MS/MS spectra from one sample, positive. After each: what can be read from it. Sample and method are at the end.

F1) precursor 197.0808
{"mz": [197.0796, 179.0697, 125.0596, 151.0418, 126.0646, 179.0013, 105.0332, 139.1155, 180.0631, 176.0095, 93.0662, 162.9944, 77.0377, 123.0444, 138.1332, 136.9366, 139.0648, 157.9606, 181.0816, 112.0760, 192.9262, 193.9774], "abundance": [10000, 8374, 6172, 4463, 1736, 1736, 992, 909, 881, 854, 771, 771, 688, 634, 634, 551, 551, 551, 551, 496, 441, 441], "ann": ["precursor", "C10H11O3+ (H2O lost)", "C7H9O2+ (C3H4O2 lost)", "", "", "", "C7H5O+ (C3H8O3 lost)", "", "", "", "", "", "C6H5+", "C7H7O2+ (C3H6O2 lost)", "", "", "", "", "", "", "", ""]}
Interpretation: Ion C10H13O4+, likely [M+H]+ of C10H12O4; structure open. Confidence 0.96. Eluted at 2.0 min.
Structure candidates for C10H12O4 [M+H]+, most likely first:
beta-Hydroxypropiovanillone, COc1cc(C(=O)CCO)ccc1O, p=13%
other, p=87%

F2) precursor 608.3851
{"mz": [608.3831, 591.3557, 89.0587, 267.1566, 133.0863, 592.3615, 177.1131, 221.1414, 337.1030, 365.1417, 268.1567, 338.1161, 365.1087, 181.0487, 291.1188, 134.0882, 217.0379, 500.1477, 606.1965, 490.1779, 498.1568, 593.3517, 121.0317, 259.1532, 374.7172, 593.2770, 323.3233, 505.3075], "abundance": [10000, 4319, 3455, 2854, 2423, 1652, 1031, 930, 865, 807, 649, 505, 490, 447, 447, 389, 353, 353, 288, 274, 274, 274, 267, 267, 260, 260, 252, 252], "ann": ["precursor", "C26H55O14+ (NH3 lost)", "C4H9O2+", "", "C6H13O3+", "", "", "C13H19NO2+•", "", "", "", "", "", "C9H9O4+", "", "", "", "", "", "", "", "", "", "C13H23O5+", "", "", "", ""]}
Interpretation: Composition C26H58NO14+; not identified further. Confidence 0.99. Eluted at 2.8 min.

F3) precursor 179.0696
{"mz": [179.0700, 147.0437, 161.0599, 105.0324, 136.0475, 167.0680, 146.0350, 119.0460, 132.0071, 105.0719, 132.9822, 135.0434, 106.0683, 158.0571, 163.1310, 150.0131, 95.9740, 128.9523, 137.0553, 149.0567, 98.9845, 136.0733, 118.0389, 126.9654, 117.0884, 153.0547, 140.0664], "abundance": [10000, 2510, 1212, 365, 334, 303, 280, 272, 272, 264, 256, 249, 241, 241, 233, 194, 179, 179, 179, 179, 171, 171, 148, 148, 140, 140, 124], "ann": ["precursor", "C9H7O2+ (CH4O lost)", "C10H9O2+ (H2O lost)", "C7H5O+ (C3H6O2 lost)", "", "", "", "", "", "", "", "C8H7O2+ (C2H4O lost)", "", "", "", "", "", "", "", "", "", "", "", "", "", "C8H9O3+ (C2H2 lost)", ""]}
Interpretation: Ion C10H11O3+, likely [M+H]+ of C10H10O3; structure open. Confidence 0.90. Eluted at 2.9 min.
Structure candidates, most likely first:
Coniferyl aldehyde, COc1cc(C=CC=O)ccc1O as [M+H]+, p=28%
Methyl 4-hydroxycinnamate, COC(=O)C=Cc1ccc(O)cc1 as [M+H]+, p=11%
3-(3-hydroxy-4-methoxyphenyl)prop-2-enal, COc1ccc(C=CC=O)cc1O as [M+H]+, p=7%
3-(4-hydroxy-3-methoxyphenyl)prop-2-ene-1,1-diol, COc1cc(C=CC(O)O)ccc1O as [M+H-H2O]+, p=3%
other, p=51%

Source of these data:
Source: Homo sapiens
Instrument: maXis
Preparation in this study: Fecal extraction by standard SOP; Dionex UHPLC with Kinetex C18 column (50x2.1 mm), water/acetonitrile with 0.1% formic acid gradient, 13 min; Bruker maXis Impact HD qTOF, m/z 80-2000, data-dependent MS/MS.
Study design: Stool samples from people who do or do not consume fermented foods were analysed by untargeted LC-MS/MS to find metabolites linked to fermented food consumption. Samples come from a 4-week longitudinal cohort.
Material: feces
Study: Danone fermentation study
Keywords: fecal, fermentation, fermented foods
